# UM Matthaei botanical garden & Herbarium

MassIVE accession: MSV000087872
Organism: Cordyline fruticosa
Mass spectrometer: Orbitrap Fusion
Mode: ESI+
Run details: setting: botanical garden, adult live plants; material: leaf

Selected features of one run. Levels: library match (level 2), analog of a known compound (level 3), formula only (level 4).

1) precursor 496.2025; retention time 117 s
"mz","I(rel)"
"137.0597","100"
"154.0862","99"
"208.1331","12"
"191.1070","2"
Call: Best ion formula, uncertain: C20H34NO13+.
Annotated peaks: 208.1331 = C12H18NO2+ | 154.0862 = C8H12NO2+ | 137.0597 = C8H9O2+

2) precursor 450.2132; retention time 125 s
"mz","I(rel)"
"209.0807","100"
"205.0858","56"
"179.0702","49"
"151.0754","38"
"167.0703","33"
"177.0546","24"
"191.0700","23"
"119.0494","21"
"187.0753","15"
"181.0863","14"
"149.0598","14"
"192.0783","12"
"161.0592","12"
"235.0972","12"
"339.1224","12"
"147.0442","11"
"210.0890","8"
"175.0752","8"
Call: Ion formula C23H32NO8+; adduct and structure open.
Annotated peaks: 339.1224 = C20H19O5+ | 235.0972 = C13H15O4+ | 209.0807 = C11H13O4+ | 205.0858 = C12H13O3+ | 192.0783 = C11H12O3+• | 191.0700 = C11H11O3+ | 187.0753 = C12H11O2+ | 181.0863 = C10H13O3+ | 179.0702 = C10H11O3+ | 177.0546 = C10H9O3+ | 175.0752 = C11H11O2+ | 167.0703 = C9H11O3+ | 161.0592 = C10H9O2+ | 151.0754 = C9H11O2+ | 149.0598 = C9H9O2+ | 147.0442 = C9H7O2+ | 119.0494 = C8H7O+

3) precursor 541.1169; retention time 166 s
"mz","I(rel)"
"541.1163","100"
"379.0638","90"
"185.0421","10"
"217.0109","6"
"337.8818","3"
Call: C21H26NaO15+; most likely C21H26O15 as [M+Na]+. No structure assigned.
Annotated peaks: 541.1163 = C21H26NaO15+ (precursor) | 379.0638 = C15H16NaO10+ | 217.0109 = C9H6NaO5+ | 185.0421 = C6H10NaO5+

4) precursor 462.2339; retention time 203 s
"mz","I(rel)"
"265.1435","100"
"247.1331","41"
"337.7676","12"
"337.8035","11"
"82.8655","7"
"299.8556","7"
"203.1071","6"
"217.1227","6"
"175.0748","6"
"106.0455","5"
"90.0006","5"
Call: C21H36NO10+; most likely C21H32O10 as [M+NH4]+. No structure assigned.
Annotated peaks: 265.1435 = C15H21O4+ | 247.1331 = C15H19O3+ | 217.1227 = C14H17O2+ | 203.1071 = C13H15O2+ | 175.0748 = C11H11O2+

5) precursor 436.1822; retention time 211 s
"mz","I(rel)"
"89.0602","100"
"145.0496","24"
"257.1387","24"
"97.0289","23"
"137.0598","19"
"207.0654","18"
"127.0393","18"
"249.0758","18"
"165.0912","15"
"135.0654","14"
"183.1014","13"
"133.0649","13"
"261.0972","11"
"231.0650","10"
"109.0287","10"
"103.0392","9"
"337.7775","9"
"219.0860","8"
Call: C18H30NO11+; most likely C18H26O11 as [M+NH4]+. No structure assigned.
Annotated peaks: 261.0972 = C11H17O7+ | 257.1387 = C13H21O5+ | 231.0650 = C13H11O4+ | 219.0860 = C9H15O6+ | 207.0654 = C11H11O4+ | 183.1014 = C10H15O3+ | 165.0912 = C10H13O2+ | 145.0496 = C6H9O4+ | 137.0598 = C8H9O2+ | 135.0654 = C5H11O4+ | 133.0649 = C9H9O+ | 109.0287 = C6H5O2+ | 103.0392 = C4H7O3+ | 97.0289 = C5H5O2+ | 89.0602 = C4H9O2+

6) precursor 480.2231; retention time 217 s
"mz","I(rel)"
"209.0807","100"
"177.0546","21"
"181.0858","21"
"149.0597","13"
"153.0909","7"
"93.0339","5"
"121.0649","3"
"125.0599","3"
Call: C24H34NO9+; most likely C24H30O9 as [M+NH4]+. No structure assigned.
Annotated peaks: 209.0807 = C11H13O4+ | 181.0858 = C10H13O3+ | 177.0546 = C10H9O3+ | 153.0909 = C9H13O2+ | 149.0597 = C9H9O2+ | 93.0339 = C6H5O+

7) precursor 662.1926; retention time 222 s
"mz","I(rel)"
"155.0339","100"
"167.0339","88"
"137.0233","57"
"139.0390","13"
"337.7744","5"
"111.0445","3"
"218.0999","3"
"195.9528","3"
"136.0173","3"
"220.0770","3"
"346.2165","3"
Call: C27H36NO18+; most likely C27H32O18 as [M+NH4]+. No structure assigned.
Annotated peaks: 167.0339 = C8H7O4+ | 155.0339 = C7H7O4+ | 139.0390 = C7H7O3+ | 137.0233 = C7H5O3+

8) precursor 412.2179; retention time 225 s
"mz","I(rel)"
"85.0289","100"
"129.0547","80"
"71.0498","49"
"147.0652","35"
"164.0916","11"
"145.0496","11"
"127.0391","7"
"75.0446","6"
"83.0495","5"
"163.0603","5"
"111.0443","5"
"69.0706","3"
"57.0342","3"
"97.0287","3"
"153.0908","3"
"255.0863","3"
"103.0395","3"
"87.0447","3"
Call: C17H34NO10+; most likely C17H30O10 as [M+NH4]+. No structure assigned.
Annotated peaks: 164.0916 = C6H14NO4+ | 163.0603 = C6H11O5+ | 147.0652 = C6H11O4+ | 145.0496 = C6H9O4+ | 129.0547 = C6H9O3+ | 111.0443 = C6H7O2+ | 85.0289 = C4H5O2+ | 83.0495 = C5H7O+ | 75.0446 = C3H7O2+ | 71.0498 = C4H7O+
Possible structures for C17H30O10 [M+NH4]+ (probability): C=C(C)CCOC1OC(COC2OC(C)C(O)C(O)C2O)C(O)C(O)C1O (in silico), p=11% | C=CC(C)(C)OC1OC(COC2OC(C)C(O)C(O)C2O)C(O)C(O)C1O, p=6% | C=C(C)CCOC1OC(CO)C(O)C(O)C1OC1OC(C)C(O)C(O)C1O (in silico), p=4% | something else, p=79%

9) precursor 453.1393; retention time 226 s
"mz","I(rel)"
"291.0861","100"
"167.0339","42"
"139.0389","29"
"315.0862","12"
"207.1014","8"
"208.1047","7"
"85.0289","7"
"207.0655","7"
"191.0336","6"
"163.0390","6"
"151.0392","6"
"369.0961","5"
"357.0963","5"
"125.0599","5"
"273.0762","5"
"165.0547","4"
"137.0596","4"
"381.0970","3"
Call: C21H25O11+; most likely C21H24O11 as [M+H]+. No structure assigned.
Annotated peaks: 369.0961 = C20H17O7+ | 357.0963 = C19H17O7+ | 315.0862 = C17H15O6+ | 291.0861 = C15H15O6+ | 273.0762 = C15H13O5+ | 207.1014 = C12H15O3+ | 207.0655 = C11H11O4+ | 191.0336 = C10H7O4+ | 167.0339 = C8H7O4+ | 165.0547 = C9H9O3+ | 163.0390 = C9H7O3+ | 151.0392 = C8H7O3+ | 139.0389 = C7H7O3+ | 137.0596 = C8H9O2+ | 125.0599 = C7H9O2+ | 85.0289 = C4H5O2+

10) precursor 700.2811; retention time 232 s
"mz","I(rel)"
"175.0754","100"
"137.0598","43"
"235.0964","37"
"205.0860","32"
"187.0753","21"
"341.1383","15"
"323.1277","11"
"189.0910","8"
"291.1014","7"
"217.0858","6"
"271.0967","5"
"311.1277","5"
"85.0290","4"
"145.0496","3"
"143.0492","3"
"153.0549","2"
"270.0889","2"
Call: Pinoresinol diglucoside, C32H42O16, [M+NH4]+, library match (level 2). SMILES COc1cc(C2OCC3C(c4ccc(OC5OC(CO)C(O)C(O)C5O)c(OC)c4)OCC23)ccc1OC1OC(CO)C(O)C(O)C1O Regioisomers cannot be ruled out by MS2.
Annotated peaks: 341.1383 = C20H21O5+ | 323.1277 = C20H19O4+ | 311.1277 = C19H19O4+ | 291.1014 = C19H15O3+ | 271.0967 = C16H15O4+ | 235.0964 = C13H15O4+ | 217.0858 = C13H13O3+ | 205.0860 = C12H13O3+ | 189.0910 = C12H13O2+ | 187.0753 = C12H11O2+ | 175.0754 = C11H11O2+ | 153.0549 = C8H9O3+ | 143.0492 = C10H7O+ | 137.0598 = C8H9O2+ | 85.0290 = C4H5O2+

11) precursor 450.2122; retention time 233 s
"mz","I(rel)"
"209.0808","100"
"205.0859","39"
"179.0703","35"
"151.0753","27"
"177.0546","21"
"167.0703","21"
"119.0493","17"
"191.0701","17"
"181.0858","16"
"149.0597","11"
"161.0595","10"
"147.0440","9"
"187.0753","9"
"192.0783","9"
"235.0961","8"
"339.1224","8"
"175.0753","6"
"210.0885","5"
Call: Ion formula C23H32NO8+; adduct and structure open.
Annotated peaks: 339.1224 = C20H19O5+ | 235.0961 = C13H15O4+ | 209.0808 = C11H13O4+ | 205.0859 = C12H13O3+ | 191.0701 = C11H11O3+ | 187.0753 = C12H11O2+ | 181.0858 = C10H13O3+ | 179.0703 = C10H11O3+ | 177.0546 = C10H9O3+ | 175.0753 = C11H11O2+ | 167.0703 = C9H11O3+ | 161.0595 = C10H9O2+ | 151.0753 = C9H11O2+ | 149.0597 = C9H9O2+ | 147.0440 = C9H7O2+ | 119.0493 = C8H7O+

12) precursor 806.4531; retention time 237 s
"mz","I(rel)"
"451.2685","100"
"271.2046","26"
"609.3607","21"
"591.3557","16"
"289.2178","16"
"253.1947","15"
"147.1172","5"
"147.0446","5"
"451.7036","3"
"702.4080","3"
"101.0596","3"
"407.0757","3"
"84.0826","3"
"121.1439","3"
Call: C39H68NO16+; most likely C39H64O16 as [M+NH4]+. No structure assigned.
Annotated peaks: 609.3607 = C33H53O10+ | 451.2685 = C25H39O7+ | 289.2178 = C19H29O2+ | 271.2046 = C19H27O+ | 253.1947 = C19H25+ | 147.1172 = C11H15+ | 147.0446 = C9H7O2+

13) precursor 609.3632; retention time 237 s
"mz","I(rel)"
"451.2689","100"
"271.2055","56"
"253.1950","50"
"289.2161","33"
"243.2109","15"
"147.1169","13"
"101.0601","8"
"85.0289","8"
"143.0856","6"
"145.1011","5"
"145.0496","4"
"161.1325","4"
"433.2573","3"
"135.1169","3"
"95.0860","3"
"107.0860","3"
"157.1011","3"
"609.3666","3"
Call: C33H53O10+; most likely C33H52O10 as [M+H]+. No structure assigned.
Annotated peaks: 609.3666 = C33H53O10+ (precursor) | 451.2689 = C25H39O7+ | 289.2161 = C19H29O2+ | 271.2055 = C19H27O+ | 253.1950 = C19H25+ | 243.2109 = C18H27+ | 147.1169 = C11H15+ | 145.1011 = C11H13+ | 145.0496 = C6H9O4+ | 143.0856 = C11H11+ | 101.0601 = C5H9O2+ | 85.0289 = C4H5O2+

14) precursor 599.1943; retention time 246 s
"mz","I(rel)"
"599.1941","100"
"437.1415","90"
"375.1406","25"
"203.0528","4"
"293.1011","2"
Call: C25H36NaO15+; most likely C25H36O15 as [M+Na]+. No structure assigned.
Annotated peaks: 599.1941 = C25H36NaO15+ (precursor) | 437.1415 = C19H26NaO10+ | 375.1406 = C18H24NaO7+ | 203.0528 = C6H12NaO6+
Possible structures for C25H36O15 [M+Na]+ (probability): CC(CC(=O)O)(CC(=O)OCC1OC(OCc2ccccc2)C(O)C(O)C1O)OC1OC(CO)C(O)C(O)C1O (in silico), p=15% | something else, p=85%

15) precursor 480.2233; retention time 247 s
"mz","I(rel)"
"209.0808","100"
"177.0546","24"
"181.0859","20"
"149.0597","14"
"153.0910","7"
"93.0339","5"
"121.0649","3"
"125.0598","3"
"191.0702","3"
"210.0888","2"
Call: C24H34NO9+; most likely C24H30O9 as [M+NH4]+. No structure assigned.
Annotated peaks: 209.0808 = C11H13O4+ | 181.0859 = C10H13O3+ | 177.0546 = C10H9O3+ | 153.0910 = C9H13O2+ | 149.0597 = C9H9O2+ | 93.0339 = C6H5O+

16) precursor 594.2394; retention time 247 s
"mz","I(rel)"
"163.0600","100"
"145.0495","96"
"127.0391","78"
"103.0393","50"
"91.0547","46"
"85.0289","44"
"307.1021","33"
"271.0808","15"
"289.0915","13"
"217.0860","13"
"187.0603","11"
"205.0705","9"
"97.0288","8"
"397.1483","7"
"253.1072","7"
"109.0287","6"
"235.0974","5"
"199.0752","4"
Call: C25H40NO15+; most likely C25H36O15 as [M+NH4]+. No structure assigned. Likely class: Saccharolipids.
Annotated peaks: 397.1483 = C19H25O9+ | 307.1021 = C12H19O9+ | 289.0915 = C12H17O8+ | 271.0808 = C12H15O7+ | 253.1072 = C13H17O5+ | 235.0974 = C13H15O4+ | 217.0860 = C13H13O3+ | 205.0705 = C8H13O6+ | 199.0752 = C13H11O2+ | 187.0603 = C8H11O5+ | 163.0600 = C6H11O5+ | 145.0495 = C6H9O4+ | 109.0287 = C6H5O2+ | 103.0393 = C4H7O3+ | 97.0288 = C5H5O2+ | 91.0547 = C7H7+ | 85.0289 = C4H5O2+

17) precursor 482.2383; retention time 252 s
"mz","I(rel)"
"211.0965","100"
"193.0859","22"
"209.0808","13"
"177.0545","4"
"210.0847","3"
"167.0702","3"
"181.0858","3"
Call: C24H36NO9+; most likely C24H32O9 as [M+NH4]+. No structure assigned.
Annotated peaks: 211.0965 = C11H15O4+ | 209.0808 = C11H13O4+ | 193.0859 = C11H13O3+ | 177.0545 = C10H9O3+

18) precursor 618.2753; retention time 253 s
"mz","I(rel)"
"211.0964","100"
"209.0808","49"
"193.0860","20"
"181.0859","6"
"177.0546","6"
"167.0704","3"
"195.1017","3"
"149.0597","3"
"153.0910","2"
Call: C28H44NO14+; most likely C28H40O14 as [M+NH4]+. No structure assigned.
Annotated peaks: 211.0964 = C11H15O4+ | 209.0808 = C11H13O4+ | 193.0860 = C11H13O3+ | 181.0859 = C10H13O3+ | 177.0546 = C10H9O3+
Possible structures for C28H40O14 [M+NH4]+ (probability): COc1cc(C(OC2OC(CO)C(O)C(O)C2O)C(CO)Oc2c(OC)cc(CCCO)cc2OC)cc(OC)c1O (in silico), p=6% | COc1cc(CCCO)cc(OC)c1OC(CO)C(O)c1cc(OC)c(OC2OC(CO)C(O)C(O)C2O)c(OC)c1 (in silico), p=4% | COc1cc(C(O)C(COC2OC(CO)C(O)C(O)C2O)Oc2c(OC)cc(CCCO)cc2OC)cc(OC)c1O (in silico), p=3% | something else, p=87%

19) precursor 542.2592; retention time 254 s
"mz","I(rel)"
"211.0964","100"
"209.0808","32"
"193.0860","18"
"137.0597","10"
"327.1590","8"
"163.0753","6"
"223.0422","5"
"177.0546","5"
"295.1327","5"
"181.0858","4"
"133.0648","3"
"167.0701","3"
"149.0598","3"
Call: C26H40NO11+; most likely C26H36O11 as [M+NH4]+. No structure assigned.
Annotated peaks: 295.1327 = C19H19O3+ | 211.0964 = C11H15O4+ | 209.0808 = C11H13O4+ | 193.0860 = C11H13O3+ | 181.0858 = C10H13O3+ | 177.0546 = C10H9O3+ | 163.0753 = C10H11O2+ | 137.0597 = C8H9O2+

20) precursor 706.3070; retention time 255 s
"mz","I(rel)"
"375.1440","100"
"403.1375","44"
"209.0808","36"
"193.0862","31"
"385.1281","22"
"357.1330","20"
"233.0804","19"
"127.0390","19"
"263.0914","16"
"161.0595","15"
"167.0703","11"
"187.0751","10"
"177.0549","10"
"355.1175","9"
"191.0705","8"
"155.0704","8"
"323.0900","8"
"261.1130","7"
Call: C35H48NO14+; most likely C35H44O14 as [M+NH4]+. No structure assigned.
Annotated peaks: 403.1375 = C21H23O8+ | 385.1281 = C21H21O7+ | 375.1440 = C20H23O7+ | 357.1330 = C20H21O6+ | 355.1175 = C20H19O6+ | 323.0900 = C19H15O5+ | 263.0914 = C14H15O5+ | 261.1130 = C15H17O4+ | 233.0804 = C13H13O4+ | 209.0808 = C11H13O4+ | 193.0862 = C11H13O3+ | 191.0705 = C11H11O3+ | 187.0751 = C12H11O2+ | 177.0549 = C10H9O3+ | 167.0703 = C9H11O3+ | 161.0595 = C10H9O2+ | 155.0704 = C8H11O3+

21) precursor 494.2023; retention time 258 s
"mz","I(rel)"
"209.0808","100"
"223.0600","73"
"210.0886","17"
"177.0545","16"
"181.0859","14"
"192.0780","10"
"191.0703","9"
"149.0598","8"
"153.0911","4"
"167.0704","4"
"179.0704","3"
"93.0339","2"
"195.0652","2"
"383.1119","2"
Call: C24H32NO10+; most likely C24H28O10 as [M+NH4]+. No structure assigned.
Annotated peaks: 223.0600 = C11H11O5+ | 210.0886 = C11H14O4+• | 209.0808 = C11H13O4+ | 191.0703 = C11H11O3+ | 181.0859 = C10H13O3+ | 177.0545 = C10H9O3+ | 153.0911 = C9H13O2+ | 149.0598 = C9H9O2+
Possible structures for C24H28O10 [M+NH4]+ (probability): COc1cc(C(=O)C(COC(C)=O)Oc2c(OC)cc(C)cc2OC)cc(OC)c1OC(C)=O, p=8% | COc1cc(C(OC(C)=O)C(C)Oc2c(OC)cc(C=CC(=O)O)cc2OC)cc(OC)c1O (in silico), p=4% | something else, p=88%

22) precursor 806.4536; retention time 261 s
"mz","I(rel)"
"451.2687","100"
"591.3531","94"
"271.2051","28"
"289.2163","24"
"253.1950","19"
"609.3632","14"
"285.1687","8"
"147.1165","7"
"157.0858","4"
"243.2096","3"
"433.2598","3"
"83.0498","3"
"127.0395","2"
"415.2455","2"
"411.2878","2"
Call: C39H68NO16+; most likely C39H64O16 as [M+NH4]+. No structure assigned.
Annotated peaks: 609.3632 = C33H53O10+ | 451.2687 = C25H39O7+ | 289.2163 = C19H29O2+ | 285.1687 = C15H25O5+ | 271.2051 = C19H27O+ | 253.1950 = C19H25+ | 147.1165 = C11H15+

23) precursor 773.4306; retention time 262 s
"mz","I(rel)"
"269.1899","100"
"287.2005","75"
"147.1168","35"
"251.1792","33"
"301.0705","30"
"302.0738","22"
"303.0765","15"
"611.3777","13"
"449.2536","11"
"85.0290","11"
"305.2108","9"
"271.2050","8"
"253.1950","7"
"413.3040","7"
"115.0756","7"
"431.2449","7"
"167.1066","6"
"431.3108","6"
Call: C39H65O15+; most likely C39H64O15 as [M+H]+. No structure assigned. Likely class: Steroids and steroid derivatives.
Annotated peaks: 611.3777 = C33H55O10+ | 449.2536 = C25H37O7+ | 431.2449 = C25H35O6+ | 413.3040 = C27H41O3+ | 305.2108 = C19H29O3+ | 301.0705 = C16H13O6+ | 287.2005 = C19H27O2+ | 271.2050 = C19H27O+ | 269.1899 = C19H25O+ | 253.1950 = C19H25+ | 251.1792 = C19H23+ | 167.1066 = C10H15O2+ | 147.1168 = C11H15+ | 115.0756 = C6H11O2+ | 85.0290 = C4H5O2+

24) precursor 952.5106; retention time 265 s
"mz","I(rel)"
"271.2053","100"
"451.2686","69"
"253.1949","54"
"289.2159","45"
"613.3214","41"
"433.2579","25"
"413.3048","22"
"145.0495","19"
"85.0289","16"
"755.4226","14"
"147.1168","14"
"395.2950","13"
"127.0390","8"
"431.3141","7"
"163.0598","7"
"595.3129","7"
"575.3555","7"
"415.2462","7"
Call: C45H78NO20+; most likely C45H74O20 as [M+NH4]+. No structure assigned. Likely class: Steroids and steroid derivatives.
Annotated peaks: 755.4226 = C39H63O14+ | 613.3214 = C31H49O12+ | 595.3129 = C31H47O11+ | 575.3555 = C33H51O8+ | 451.2686 = C25H39O7+ | 433.2579 = C25H37O6+ | 431.3141 = C27H43O4+ | 415.2462 = C25H35O5+ | 413.3048 = C27H41O3+ | 395.2950 = C27H39O2+ | 289.2159 = C19H29O2+ | 271.2053 = C19H27O+ | 253.1949 = C19H25+ | 163.0598 = C6H11O5+ | 147.1168 = C11H15+ | 145.0495 = C6H9O4+ | 85.0289 = C4H5O2+
Possible structures for C45H74O20 [M+NH4]+ (probability): C=C(CCC1(O)OC2CC3C4CCC5CC(OC6OC(CO)C(OC7OC(CO)C(O)C(O)C7O)C(O)C6O)CC(O)C5(C)C4CCC3(C)C2C1C)COC1OC(CO)C(O)C(O)C1O, p=5% | C=C(CCC1(O)OC2CC3C4CCC5CC(OC6OC(CO)C(O)C(O)C6OC6OC(CO)C(O)C(O)C6O)C(O)CC5(C)C4CCC3(C)C2C1C)COC1OC(CO)C(O)C(O)C1O, p=5% | C=C(CCC1(O)OC2CC3C4CCC5CC(OC6OC(CO)C(O)C(O)C6OC6OC(CO)C(O)C(O)C6O)CCC5(C)C4CC(O)C3(C)C2C1C)COC1OC(CO)C(O)C(O)C1O, p=4% | something else, p=86%

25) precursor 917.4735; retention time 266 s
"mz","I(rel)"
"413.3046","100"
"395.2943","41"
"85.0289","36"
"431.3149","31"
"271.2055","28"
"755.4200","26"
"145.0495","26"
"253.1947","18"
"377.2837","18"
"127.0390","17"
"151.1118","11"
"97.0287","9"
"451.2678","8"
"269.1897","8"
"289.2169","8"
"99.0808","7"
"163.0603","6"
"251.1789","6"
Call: Ion formula C45H73O19+; adduct and structure open.
Annotated peaks: 755.4200 = C39H63O14+ | 451.2678 = C25H39O7+ | 431.3149 = C27H43O4+ | 413.3046 = C27H41O3+ | 395.2943 = C27H39O2+ | 377.2837 = C27H37O+ | 289.2169 = C19H29O2+ | 271.2055 = C19H27O+ | 269.1897 = C19H25O+ | 253.1947 = C19H25+ | 251.1789 = C19H23+ | 163.0603 = C6H11O5+ | 151.1118 = C10H15O+ | 145.0495 = C6H9O4+ | 99.0808 = C6H11O+ | 97.0287 = C5H5O2+ | 85.0289 = C4H5O2+

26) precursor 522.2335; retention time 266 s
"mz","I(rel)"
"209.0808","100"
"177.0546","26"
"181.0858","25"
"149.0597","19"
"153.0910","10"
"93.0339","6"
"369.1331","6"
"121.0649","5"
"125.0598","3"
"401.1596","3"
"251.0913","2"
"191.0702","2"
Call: C26H36NO10+; most likely C26H32O10 as [M+NH4]+. No structure assigned.
Annotated peaks: 209.0808 = C11H13O4+ | 181.0858 = C10H13O3+ | 177.0546 = C10H9O3+ | 153.0910 = C9H13O2+ | 149.0597 = C9H9O2+ | 121.0649 = C8H9O+ | 93.0339 = C6H5O+

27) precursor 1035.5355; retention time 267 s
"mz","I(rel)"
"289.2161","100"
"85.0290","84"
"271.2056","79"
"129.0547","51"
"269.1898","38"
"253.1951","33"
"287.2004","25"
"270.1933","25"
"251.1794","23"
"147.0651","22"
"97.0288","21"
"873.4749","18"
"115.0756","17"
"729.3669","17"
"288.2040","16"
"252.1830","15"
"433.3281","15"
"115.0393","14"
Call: Ion formula C50H83O22+; adduct and structure open. Likely class: Steroids and steroid derivatives.
Annotated peaks: 729.3669 = C36H57O15+ | 289.2161 = C19H29O2+ | 287.2004 = C19H27O2+ | 271.2056 = C19H27O+ | 269.1898 = C19H25O+ | 253.1951 = C19H25+ | 251.1794 = C19H23+ | 147.0651 = C6H11O4+ | 129.0547 = C6H9O3+ | 115.0756 = C6H11O2+ | 115.0393 = C5H7O3+ | 97.0288 = C5H5O2+ | 85.0290 = C4H5O2+

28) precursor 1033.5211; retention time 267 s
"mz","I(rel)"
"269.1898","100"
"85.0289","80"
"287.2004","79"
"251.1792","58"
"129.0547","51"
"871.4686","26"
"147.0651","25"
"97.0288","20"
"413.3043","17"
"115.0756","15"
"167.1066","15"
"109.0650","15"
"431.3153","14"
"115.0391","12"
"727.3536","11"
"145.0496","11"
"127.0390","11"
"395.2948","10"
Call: Ion formula C50H81O22+; adduct and structure open. Likely class: Steroids and steroid derivatives.
Annotated peaks: 871.4686 = C44H71O17+ | 727.3536 = C36H55O15+ | 431.3153 = C27H43O4+ | 413.3043 = C27H41O3+ | 395.2948 = C27H39O2+ | 287.2004 = C19H27O2+ | 269.1898 = C19H25O+ | 251.1792 = C19H23+ | 167.1066 = C10H15O2+ | 147.0651 = C6H11O4+ | 145.0496 = C6H9O4+ | 129.0547 = C6H9O3+ | 115.0756 = C6H11O2+ | 115.0391 = C5H7O3+ | 109.0650 = C7H9O+ | 97.0288 = C5H5O2+ | 85.0289 = C4H5O2+

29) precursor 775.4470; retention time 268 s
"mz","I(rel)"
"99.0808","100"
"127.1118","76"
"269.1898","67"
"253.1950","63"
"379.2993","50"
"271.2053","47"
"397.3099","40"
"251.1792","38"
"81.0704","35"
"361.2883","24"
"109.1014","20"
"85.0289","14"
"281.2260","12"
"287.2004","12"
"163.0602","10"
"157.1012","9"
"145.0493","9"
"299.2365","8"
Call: C39H67O15+; most likely C39H66O15 as [M+H]+. No structure assigned. Likely class: Steroids and steroid derivatives.
Annotated peaks: 397.3099 = C27H41O2+ | 379.2993 = C27H39O+ | 361.2883 = C27H37+ | 299.2365 = C21H31O+ | 287.2004 = C19H27O2+ | 281.2260 = C21H29+ | 271.2053 = C19H27O+ | 269.1898 = C19H25O+ | 253.1950 = C19H25+ | 251.1792 = C19H23+ | 163.0602 = C6H11O5+ | 157.1012 = C12H13+ | 145.0493 = C6H9O4+ | 127.1118 = C8H15O+ | 109.1014 = C8H13+ | 99.0808 = C6H11O+ | 85.0289 = C4H5O2+ | 81.0704 = C6H9+
